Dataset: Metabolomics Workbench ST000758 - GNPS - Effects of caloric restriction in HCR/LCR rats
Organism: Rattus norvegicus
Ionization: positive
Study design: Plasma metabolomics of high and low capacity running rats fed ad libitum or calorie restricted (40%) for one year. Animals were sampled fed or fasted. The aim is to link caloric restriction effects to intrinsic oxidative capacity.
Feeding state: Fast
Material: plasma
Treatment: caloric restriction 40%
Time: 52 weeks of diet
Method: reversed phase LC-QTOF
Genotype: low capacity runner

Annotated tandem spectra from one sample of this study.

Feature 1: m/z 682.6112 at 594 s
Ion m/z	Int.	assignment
147.117	2.5
161.132	2.9
243.211	2.1
279.234	2.5
297.242	6.4	C18H33O3+
367.336	11.8	C27H43+
369.352	100.0	C27H45+
385.346	6.4	C27H45O+
665.584	10.3	C45H77O3+ (NH3 lost)
682.612	34.4	precursor
Annotation: Ion formula C45H80NO3+; adduct and structure open. (p = 1.00)

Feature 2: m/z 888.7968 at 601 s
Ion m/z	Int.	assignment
88.114	3.2
369.354	2.1
575.506	11.7	C37H67O4+
577.518	100.0	C37H69O4+
589.489	3.8
601.517	3.0
603.530	2.1
615.486	2.9
871.734	20.5
Annotation: Likely formula C56H102O6 ([M+NH4]+, ion C56H106NO6+). (p = 0.90)

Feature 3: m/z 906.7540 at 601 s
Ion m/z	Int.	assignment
237.156	0.8
262.254	1.0	C18H32N+
299.261	0.6
315.254	0.6
338.268	0.5
369.353	2.3	C27H45+
538.392	1.6	C34H52NO4+
550.563	0.5
561.486	16.8	C36H65O4+
575.506	0.8	C37H67O4+
584.579	2.0	C40H74NO+
585.485	2.0	C38H65O4+
599.518	0.5
602.582	1.5
609.485	3.6	C40H65O4+
623.508	1.4	C41H67O4+
628.607	1.0	C42H78NO2+
647.492	1.5
647.519	2.6
649.514	1.1
824.668	0.6
857.737	0.8
857.763	0.8
888.810	11.4
889.715	2.7
889.758	1.0
906.749	100.0	precursor
Annotation: [M+NH4]+ of TG 55:8, C58H96O6 (rule-based lipid annotation). Sum composition; the individual chains are not resolved.

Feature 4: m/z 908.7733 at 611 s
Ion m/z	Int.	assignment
264.267	1.7
293.226	0.9	C22H29+
311.244	1.0
369.350	0.8	C27H45+
549.467	0.8	C38H61O2+
563.502	19.1	C36H67O4+
575.499	2.1
586.590	2.5	C40H76NO+
587.498	2.1
589.518	6.4	C38H69O4+
609.489	3.0	C40H65O4+
611.496	1.0
621.485	1.0	C41H65O4+
623.507	2.2	C41H67O4+
628.619	1.0
630.611	1.3
635.497	2.4
649.509	3.0	C42H67NO4+•
649.536	0.8
652.625	0.9	C41H82NO4+
765.708	0.8
826.704	0.8	C56H92NO3+ (C2H10O3 lost)
890.749	0.9
890.830	13.6
891.747	4.5	C58H99O6+ (NH3 lost)
902.685	1.3
902.731	6.1
908.770	100.0	precursor
Annotation: triacylglycerol; TG 55:7; C58H98O6; [M+NH4]+.

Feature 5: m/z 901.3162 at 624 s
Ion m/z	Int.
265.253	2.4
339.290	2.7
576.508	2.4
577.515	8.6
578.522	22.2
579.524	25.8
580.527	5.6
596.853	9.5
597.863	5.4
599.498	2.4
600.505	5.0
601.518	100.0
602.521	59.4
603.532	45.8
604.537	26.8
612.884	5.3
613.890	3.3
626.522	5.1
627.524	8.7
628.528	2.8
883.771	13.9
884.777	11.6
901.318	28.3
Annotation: No annotation.

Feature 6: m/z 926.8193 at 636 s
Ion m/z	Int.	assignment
203.179	0.9	C15H23+
269.227	1.0	C20H29+
287.236	1.6	C20H31O+
289.254	0.6
313.273	0.7	C19H37O3+
315.268	0.7	C22H35O+
339.289	1.7	C21H39O3+
341.302	0.7
577.517	8.3	C37H69O4+
579.531	1.3
599.503	1.5	C39H67O4+
601.516	0.9	C39H69O4+
603.531	8.6
605.547	16.5
625.517	5.1	C41H69O4+
627.534	11.7	C41H71O4+
629.548	1.6	C41H73O4+
653.547	8.4	C43H73O4+
891.775	1.0
908.875	1.4
909.787	11.7	C59H105O6+ (NH3 lost)
923.839	0.5
926.813	100.0	precursor
Annotation: Level 3: TG 56:5 | C59H104O6 | [M+NH4]+.

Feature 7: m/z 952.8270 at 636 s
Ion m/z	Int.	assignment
264.272	0.7
265.259	0.9
315.267	0.7	C22H35O+
339.287	0.9
577.513	1.2
601.518	1.2	C39H69O4+
603.533	9.1	C39H71O4+
605.548	4.6	C39H73O4+
606.552	0.7
625.518	3.2	C41H69O4+
627.529	0.9
629.541	1.9	C40H71NO4+•
631.566	8.0	C41H75O4+
646.634	0.7
647.652	3.9	C47H83+
648.654	4.1	C47H84+•
651.533	3.3	C43H71O4+
653.551	13.8	C43H73O4+
655.555	1.8
655.596	0.6
679.567	2.4	C45H75O4+
845.538	0.8
863.540	0.8
917.807	0.7
934.877	1.8
935.800	11.3
949.817	0.7
952.830	100.0	precursor
Annotation: Ion formula C61H110NO6+; adduct and structure open. (p = 1.00)

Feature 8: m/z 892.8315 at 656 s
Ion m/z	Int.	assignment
523.462	0.5
537.488	2.2	C34H65O4+
549.493	1.1
563.505	2.2	C36H67O4+
565.517	8.7	C36H69O4+
575.380	0.7
577.519	10.4	C37H69O4+
579.535	1.6	C37H71O4+
579.557	0.6
591.533	16.3	C38H71O4+
593.546	20.0
605.548	13.1	C39H73O4+
607.566	0.8
619.563	18.6	C40H75O4+
621.580	0.9	C40H77O4+
633.578	5.1
827.650	1.4
845.656	0.7
845.679	1.0
857.701	3.1
875.710	1.2
875.791	0.6
892.830	100.0	precursor
Annotation: triacylglycerol; TG 53:1; C56H106O6; [M+NH4]+.

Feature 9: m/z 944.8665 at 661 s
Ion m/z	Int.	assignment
441.372	0.6
561.485	4.8
573.485	1.1
575.501	2.5	C37H67O4+
589.518	1.6	C38H69O4+
601.516	7.0
603.535	1.2	C39H71O4+
617.549	3.6	C40H73O4+
629.549	2.1	C41H73O4+
631.568	1.8	C41H75O4+
643.560	0.6
645.582	10.9	C42H77O4+
647.596	15.6	C42H79O4+
657.584	1.3	C43H77O4+
659.603	0.8	C43H79O4+
661.617	0.5
671.599	3.3	C44H79O4+
673.612	1.2	C44H81O4+
685.612	4.2	C45H81O4+
687.631	1.9	C45H83O4+
857.734	6.5
926.932	0.5
927.832	3.1
927.968	0.5
944.859	100.0	precursor
Annotation: triacylglycerol; TG 57:3; C60H110O6; [M+NH4]+.

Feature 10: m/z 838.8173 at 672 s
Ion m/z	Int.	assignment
537.524	23.1	C35H69O3+
551.502	10.4
565.554	100.0	C37H73O3+
579.536	10.2
593.591	7.9	C39H77O3+
761.508	4.9
773.522	2.4
821.795	16.3	C53H105O5+ (NH3 lost)
838.820	43.3	precursor
Annotation: Ion formula probably C53H108NO5+.

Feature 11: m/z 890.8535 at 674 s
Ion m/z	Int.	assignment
561.524	1.8
563.534	12.2
575.498	6.7
577.516	2.6
589.554	22.3	C39H73O3+
591.569	52.1	C39H75O3+
591.690	1.2
593.584	50.0	C39H77O3+
603.533	9.9
605.553	5.0	C39H73O4+
617.584	39.1	C41H77O3+
619.606	6.6	C41H79O3+
631.573	4.4
633.600	1.8
855.869	1.2
855.903	1.9
873.824	14.1	C57H109O5+ (NH3 lost)
873.871	2.8
890.853	100.0	precursor
Annotation: Ion formula probably C57H112NO5+.

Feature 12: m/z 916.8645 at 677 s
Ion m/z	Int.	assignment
161.098	3.1
203.106	7.6	C13H15O2+
275.163	2.4
369.359	2.7
473.398	12.6	C31H53O3+
529.461	30.2
545.464	6.2
546.473	3.2
575.492	3.1
589.558	8.9	C39H73O3+
601.514	7.5
603.534	2.1
611.887	2.2
612.886	2.2
612.905	2.1
613.890	2.9
615.567	5.2
617.585	25.2	C41H77O3+
619.600	62.0	C41H79O3+
621.620	2.1
643.600	15.0	C43H79O3+
821.479	3.1
851.511	3.0
881.546	2.5
881.762	2.0
899.839	15.3	C59H111O5+ (NH3 lost)
899.897	2.9
916.865	100.0	precursor
Annotation: Likely formula C59H110O5 ([M+NH4]+, ion C59H114NO5+). Likely class: Glycerolipids. (p = 0.93)

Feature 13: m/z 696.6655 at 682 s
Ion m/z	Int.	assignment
147.113	2.3
161.133	2.5
175.148	2.0
203.176	2.1
233.222	2.2
243.209	2.2
369.351	100.0	C27H45+
397.386	12.4
581.535	8.2
696.664	28.5	precursor
Annotation: Fragments are those of a cholesteryl ester. Mass fits CE 20:1, C47H82O2, as [M+NH4]+.

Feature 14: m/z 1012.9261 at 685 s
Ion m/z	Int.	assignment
263.236	0.6
369.350	1.0	C27H45+
377.379	0.6
599.502	1.4	C39H67O4+
601.519	14.5	C39H69O4+
603.531	0.9
627.536	0.6
629.553	3.9	C41H73O4+
685.610	3.3	C45H81O4+
689.646	0.9	C45H85O4+
711.630	1.1	C47H83O4+
713.645	15.2	C47H85O4+
715.657	18.0	C47H87O4+
741.672	0.6
977.898	0.7
991.864	0.7
995.890	4.7
995.928	0.5
1009.664	0.5
1009.706	0.5
1012.925	100.0	precursor
Annotation: Ion formula C65H122NO6+; adduct and structure open. (p = 1.00)

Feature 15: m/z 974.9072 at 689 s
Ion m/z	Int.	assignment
561.485	1.1
563.500	2.2
575.503	5.2	C37H67O4+
577.522	1.0	C37H69O4+
589.516	2.1
591.528	1.8
603.532	9.7	C39H71O4+
605.542	1.0
631.565	1.4	C41H75O4+
647.594	2.6
670.558	0.7
673.605	5.4	C43H79NO4+•
675.626	15.4	C44H83O4+
677.641	12.2	C44H85O4+
687.624	4.2
689.634	1.4
701.639	5.6
703.656	1.0
715.657	2.9	C47H87O4+
717.672	0.6
940.032	1.1
957.890	0.5
974.905	100.0	precursor
Annotation: Precursor ion composition C62H120NO6+; no structure assigned.

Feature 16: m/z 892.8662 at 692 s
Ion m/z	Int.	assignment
323.099	3.0
369.354	2.5
565.558	8.8	C37H73O3+
575.384	4.1
577.518	13.8
591.574	13.5	C39H75O3+
593.586	70.5	C39H77O3+
605.550	6.2
619.602	98.8	C41H79O3+
621.626	5.5
647.633	4.7	C43H83O3+
827.654	8.4
845.673	9.3
857.708	16.2
875.717	6.8
875.840	17.8	C57H111O5+ (NH3 lost)
892.868	100.0	precursor
Annotation: Ion formula probably C57H114NO5+.

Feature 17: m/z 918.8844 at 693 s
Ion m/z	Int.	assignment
369.352	2.3	C27H45+
535.500	1.2
549.484	1.3
561.521	2.8
575.502	6.9
577.518	3.4	C37H69O4+
591.570	6.6	C39H75O3+
593.592	3.5
603.532	8.8
605.551	1.7
613.886	5.1
614.895	2.4
617.584	16.7	C41H77O3+
619.601	43.2	C41H79O3+
621.617	56.2	C41H81O3+
631.563	1.6
633.574	1.5
645.616	37.6	C43H81O3+
647.636	7.2	C43H83O3+
661.626	1.6
673.633	1.4
823.464	1.2
883.904	2.5
883.943	1.9
901.855	15.9	C59H113O5+ (NH3 lost)
901.956	3.4
918.884	100.0	precursor
Annotation: Ion formula probably C59H116NO5+.

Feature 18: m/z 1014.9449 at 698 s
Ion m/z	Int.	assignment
575.498	1.3
601.516	1.7
603.532	12.8	C39H71O4+
629.548	3.9	C41H73O4+
631.562	4.7
659.593	1.1
685.614	1.6	C45H81O4+
687.623	7.3
689.650	0.6
713.642	7.6	C47H85O4+
715.658	15.4	C47H87O4+
717.672	13.0
741.673	2.1	C49H89O4+
743.680	0.6
997.910	3.7
1014.939	100.0	precursor
Annotation: Ion formula C65H124NO6+; adduct and structure open. (p = 0.99)

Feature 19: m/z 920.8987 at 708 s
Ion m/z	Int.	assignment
369.350	7.2	C27H45+
537.522	5.2	C35H69O3+
551.493	2.9
563.532	3.1
565.550	3.2
577.522	5.2
593.582	12.4
605.550	7.3
619.602	19.2	C41H79O3+
621.616	44.4	C41H81O3+
633.595	2.6
647.631	100.0	C43H83O3+
661.608	3.4
903.872	16.5	C59H115O5+ (NH3 lost)
920.898	84.2	precursor
Annotation: Ion formula probably C59H118NO5+.

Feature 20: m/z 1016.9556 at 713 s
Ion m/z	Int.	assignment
577.518	1.8	C37H69O4+
603.538	1.2	C39H71O4+
605.546	12.5
631.568	5.3	C41H75O4+
633.580	6.5	C41H77O4+
659.595	1.0	C43H79O4+
661.609	4.6
687.624	1.7
689.641	14.6	C45H85O4+
715.657	5.8	C47H87O4+
717.672	13.0	C47H89O4+
719.691	0.6
743.690	9.8	C49H91O4+
745.705	0.5
999.927	1.7	C65H123O6+ (NH3 lost)
1016.956	100.0	precursor
Annotation: Level 3: TG 62:2 | C65H122O6 | [M+NH4]+.

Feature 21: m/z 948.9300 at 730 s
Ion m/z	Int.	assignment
369.353	8.4	C27H45+
537.520	4.8
563.541	7.8	C37H71O3+
565.555	12.4	C37H73O3+
577.522	5.6
593.587	4.6	C39H77O3+
605.554	2.8
621.617	6.9	C41H81O3+
633.582	3.4
647.632	21.4	C43H83O3+
649.647	36.8	C43H85O3+
661.620	3.5
663.619	2.1
675.663	92.7	C45H87O3+
677.683	2.1
689.637	2.4
931.904	15.6	C61H119O5+ (NH3 lost)
948.931	100.0	precursor
Annotation: Ion formula probably C61H122NO5+.

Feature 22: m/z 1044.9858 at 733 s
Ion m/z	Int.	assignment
577.518	1.4	C37H69O4+
605.548	1.1	C39H73O4+
631.561	1.2
633.579	5.5	C41H77O4+
659.594	2.3
661.610	20.1	C43H81O4+
687.626	2.2	C45H83O4+
689.641	5.2	C45H85O4+
715.657	1.3	C47H87O4+
717.673	4.7	C47H89O4+
743.689	1.7	C49H91O4+
745.703	5.5	C49H93O4+
771.720	11.0	C51H95O4+
1027.953	1.4
1044.984	100.0	precursor
Annotation: Ion formula probably C67H130NO6+.

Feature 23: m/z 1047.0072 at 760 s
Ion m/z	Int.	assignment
551.503	3.9
577.511	0.8
579.531	1.3
605.555	0.7
633.580	2.7	C41H77O4+
635.596	2.6	C41H79O4+
661.610	10.0	C43H81O4+
663.626	8.5	C43H83O4+
675.631	0.6
689.644	3.8	C45H85O4+
691.658	1.8	C45H87O4+
717.680	1.0	C47H89O4+
719.695	1.8	C47H91O4+
745.702	2.7
747.718	2.7
773.736	17.9	C51H97O4+
1047.000	100.0	precursor
Annotation: Ion formula probably C67H132NO6+.
